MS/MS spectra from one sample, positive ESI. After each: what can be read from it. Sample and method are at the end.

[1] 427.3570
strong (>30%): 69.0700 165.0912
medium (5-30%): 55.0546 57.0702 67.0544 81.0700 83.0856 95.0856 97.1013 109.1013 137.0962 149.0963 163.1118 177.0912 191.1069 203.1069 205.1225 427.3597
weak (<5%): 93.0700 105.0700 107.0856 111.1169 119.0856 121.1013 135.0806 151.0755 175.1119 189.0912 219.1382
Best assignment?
The ion is C29H47O2+. Class: Prenol lipids. Estimated probability 0.99. It comes off at 3.3 min.
Assigned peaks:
- 55.0546 C4H7+
- 57.0702 C4H9+
- 67.0544 C5H7+
- 69.0700 C5H9+
- 81.0700 C6H9+
- 83.0856 C6H11+
- 93.0700 C7H9+
- 95.0856 C7H11+
- 97.1013 C7H13+
- 107.0856 C8H11+
- 109.1013 C8H13+
- 137.0962 C9H13O+
- 149.0963 C10H13O+
- 151.0755 C9H11O2+
- 163.1118 C11H15O+
- 165.0912 C10H13O2+
- 177.0912 C11H13O2+
- 191.1069 C12H15O2+
- 203.1069 C13H15O2+
- 205.1225 C13H17O2+
- 427.3597 C29H47O2+ precursor

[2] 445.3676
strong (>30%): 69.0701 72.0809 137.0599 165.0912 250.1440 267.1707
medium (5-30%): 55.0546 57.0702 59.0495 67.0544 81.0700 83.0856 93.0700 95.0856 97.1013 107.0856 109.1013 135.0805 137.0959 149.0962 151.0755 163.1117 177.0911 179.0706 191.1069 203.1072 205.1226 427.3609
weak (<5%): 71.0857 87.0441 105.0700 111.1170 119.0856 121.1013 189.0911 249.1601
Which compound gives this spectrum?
The ion is C29H49O3+. Estimated probability 0.99. It comes off at 3.3 min.
Assigned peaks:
- 55.0546 C4H7+
- 57.0702 C4H9+
- 59.0495 C3H7O+
- 67.0544 C5H7+
- 69.0701 C5H9+
- 71.0857 C5H11+
- 81.0700 C6H9+
- 83.0856 C6H11+
- 87.0441 C4H7O2+
- 93.0700 C7H9+
- 95.0856 C7H11+
- 97.1013 C7H13+
- 105.0700 C8H9+
- 107.0856 C8H11+
- 109.1013 C8H13+
- 111.1170 C8H15+
- 119.0856 C9H11+
- 135.0805 C9H11O+
- 137.0599 C8H9O2+
- 137.0959 C9H13O+
- 149.0962 C10H13O+
- 151.0755 C9H11O2+
- 163.1117 C11H15O+
- 165.0912 C10H13O2+
- 177.0911 C11H13O2+
- 179.0706 C10H11O3+
- 191.1069 C12H15O2+
- 203.1072 C13H15O2+
- 205.1226 C13H17O2+

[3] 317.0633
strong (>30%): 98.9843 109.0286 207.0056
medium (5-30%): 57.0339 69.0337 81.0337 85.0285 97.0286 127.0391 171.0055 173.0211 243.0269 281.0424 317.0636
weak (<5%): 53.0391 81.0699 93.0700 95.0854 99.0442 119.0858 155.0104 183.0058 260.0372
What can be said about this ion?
The ion is C9H18O10P+. Estimated probability 1.00. It comes off at 3.5 min.
Assigned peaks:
- 57.0339 C3H5O+
- 69.0337 C4H5O+
- 81.0337 C5H5O+
- 81.0699 C6H9+
- 85.0285 C4H5O2+
- 97.0286 C5H5O2+
- 98.9843 H4O4P+
- 109.0286 C6H5O2+
- 127.0391 C6H7O3+
- 171.0055 C3H8O6P+
- 173.0211 C3H10O6P+
- 207.0056 C6H8O6P+
- 243.0269 C6H12O8P+ (loss of C3H6O2)
- 281.0424 C9H14O8P+ (loss of 2 H2O)
- 317.0636 C9H18O10P+ precursor

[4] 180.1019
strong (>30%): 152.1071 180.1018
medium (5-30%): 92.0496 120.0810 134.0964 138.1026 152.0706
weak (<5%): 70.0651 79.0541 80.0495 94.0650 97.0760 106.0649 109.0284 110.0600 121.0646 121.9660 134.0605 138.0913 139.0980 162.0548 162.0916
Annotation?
Tentative: fusaric acid (C10H13NO2, [M+H]+), C(=O)(O)c1ccc(CCCC)cn1, or a close isomer. Class: Organoheterocyclic compounds > Pyridines and derivatives. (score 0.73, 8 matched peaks). It comes off at 3.6 min.
Assigned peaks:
- 79.0541 C6H7+
- 80.0495 C5H6N+
- 92.0496 C6H6N+ (loss of C4H8O2)
- 106.0649 C7H8N+ (loss of C3H6O2)
- 134.0964 C9H12N+ (loss of CH2O2)
- 152.1071 C9H14NO+ (loss of CO)
- 180.1018 C10H14NO2+ precursor

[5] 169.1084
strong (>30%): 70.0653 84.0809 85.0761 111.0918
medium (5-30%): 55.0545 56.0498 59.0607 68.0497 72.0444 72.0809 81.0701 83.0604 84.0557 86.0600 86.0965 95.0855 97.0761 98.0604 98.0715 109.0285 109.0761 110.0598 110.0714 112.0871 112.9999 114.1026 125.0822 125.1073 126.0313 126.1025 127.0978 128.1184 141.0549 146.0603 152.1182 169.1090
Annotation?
The ion is C7H13N4O+. Estimated probability 0.98. It comes off at 4.9 min.
Assigned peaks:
- 55.0545 C4H7+
- 56.0498 C3H6N+
- 59.0607 C2H7N2+
- 68.0497 C4H6N+
- 70.0653 C4H8N+ (loss of C3H5N3O)
- 72.0444 C3H6NO+ (loss of C4H7N3)
- 72.0809 C4H10N+ (loss of C3H3N3O)
- 83.0604 C4H7N2+ (loss of C3H6N2O)
- 84.0557 C3H6N3+ (loss of C4H7NO)
- 84.0809 C5H10N+ (loss of C2H3N3O)
- 85.0761 C4H9N2+ (loss of C3H4N2O)
- 86.0600 C4H8NO+ (loss of C3H5N3)
- 86.0965 C5H12N+ (loss of C2HN3O)
- 97.0761 C5H9N2+ (loss of C2H4N2O)
- 98.0604 C5H8NO+ (loss of C2H5N3)
- 98.0715 C4H8N3+ (loss of C3H5NO)
- 109.0761 C6H9N2+ (loss of CH4N2O)
- 110.0598 C6H8NO+ (loss of CH5N3)
- 110.0714 C5H8N3+ (loss of C2H5NO)
- 111.0918 C6H11N2+ (loss of CH2N2O)
- 112.0871 C5H10N3+ (loss of C2H3NO)
- 114.1026 C5H12N3+ (loss of C2HNO)
- 125.0822 C5H9N4+ (loss of C2H4O)
- 126.1025 C6H12N3+ (loss of HNCO)
- 127.0978 C5H11N4+ (loss of C2H2O)
- 169.1090 C7H13N4O+ precursor

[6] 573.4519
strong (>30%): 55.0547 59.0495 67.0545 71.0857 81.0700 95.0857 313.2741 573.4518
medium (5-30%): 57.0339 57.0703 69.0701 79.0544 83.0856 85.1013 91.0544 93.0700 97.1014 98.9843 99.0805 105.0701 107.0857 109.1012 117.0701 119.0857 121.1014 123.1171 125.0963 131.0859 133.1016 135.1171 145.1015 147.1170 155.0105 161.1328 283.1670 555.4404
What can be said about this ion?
Precursor ion composition C36H61O5+; no structure assigned. It comes off at 3.4 min.
Assigned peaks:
- 55.0547 C4H7+
- 57.0339 C3H5O+
- 57.0703 C4H9+
- 59.0495 C3H7O+
- 67.0545 C5H7+
- 69.0701 C5H9+
- 71.0857 C5H11+
- 79.0544 C6H7+
- 81.0700 C6H9+
- 83.0856 C6H11+
- 85.1013 C6H13+
- 91.0544 C7H7+
- 93.0700 C7H9+
- 95.0857 C7H11+
- 97.1014 C7H13+
- 99.0805 C6H11O+
- 105.0701 C8H9+
- 107.0857 C8H11+
- 109.1012 C8H13+
- 117.0701 C9H9+
- 119.0857 C9H11+
- 121.1014 C9H13+
- 123.1171 C9H15+
- 125.0963 C8H13O+
- 131.0859 C10H11+
- 133.1016 C10H13+
- 135.1171 C10H15+
- 145.1015 C11H13+
- 147.1170 C11H15+
- 161.1328 C12H17+
- 313.2741 C19H37O3+
- 555.4404 C36H59O4+ (loss of H2O)
- 573.4518 C36H61O5+ precursor

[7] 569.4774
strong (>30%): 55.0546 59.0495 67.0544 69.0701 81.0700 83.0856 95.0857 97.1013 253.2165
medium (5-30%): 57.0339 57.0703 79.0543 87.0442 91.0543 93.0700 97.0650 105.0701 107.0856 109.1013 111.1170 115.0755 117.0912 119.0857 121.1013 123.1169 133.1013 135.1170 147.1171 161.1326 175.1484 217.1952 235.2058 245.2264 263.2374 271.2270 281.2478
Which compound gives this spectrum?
Ion formula probably C34H65O6+. Estimated probability 0.53. It comes off at 3.3 min.
Assigned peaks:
- 55.0546 C4H7+
- 57.0339 C3H5O+
- 57.0703 C4H9+
- 59.0495 C3H7O+
- 67.0544 C5H7+
- 69.0701 C5H9+
- 79.0543 C6H7+
- 81.0700 C6H9+
- 83.0856 C6H11+
- 87.0442 C4H7O2+
- 91.0543 C7H7+
- 93.0700 C7H9+
- 95.0857 C7H11+
- 97.0650 C6H9O+
- 97.1013 C7H13+
- 105.0701 C8H9+
- 107.0856 C8H11+
- 109.1013 C8H13+
- 111.1170 C8H15+
- 115.0755 C6H11O2+
- 117.0912 C6H13O2+
- 119.0857 C9H11+
- 121.1013 C9H13+
- 123.1169 C9H15+
- 133.1013 C10H13+
- 135.1170 C10H15+
- 147.1171 C11H15+
- 161.1326 C12H17+
- 175.1484 C13H19+
- 217.1952 C16H25+
- 235.2058 C16H27O+
- 245.2264 C18H29+
- 253.2165 C16H29O2+
- 263.2374 C18H31O+
- 271.2270 C16H31O3+
- 281.2478 C18H33O2+

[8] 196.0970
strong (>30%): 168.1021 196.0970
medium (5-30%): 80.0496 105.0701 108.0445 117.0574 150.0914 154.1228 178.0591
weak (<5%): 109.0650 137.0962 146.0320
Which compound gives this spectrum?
Likely formula C10H13NO3 ([M+H]+, ion C10H14NO3+). Class: Pyridines and derivatives. Estimated probability 0.91. It comes off at 3.3 min.
Assigned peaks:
- 80.0496 C5H6N+
- 105.0701 C8H9+ (loss of C2H5NO3)
- 108.0445 C6H6NO+ (loss of C4H8O2)
- 109.0650 C7H9O+ (loss of C3H5NO2)
- 137.0962 C9H13O+ (loss of CHNO2)
- 150.0914 C9H12NO+ (loss of CH2O2)
- 168.1021 C9H14NO2+ (loss of CO)
- 196.0970 C10H14NO3+ precursor

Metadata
Organism or sample type: Mus musculus
MS platform: Q Exactive
Preparation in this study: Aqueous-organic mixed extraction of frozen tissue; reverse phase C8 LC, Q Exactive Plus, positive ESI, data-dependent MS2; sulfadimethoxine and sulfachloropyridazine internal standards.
Sample: method: reverse phase C8, positive ESI, Q Exactive Plus, ddMS2; time: 12 days post infection; material: colon contents; treatment: uninfected control
Project: Mice GIMap Large-Intestine Positive
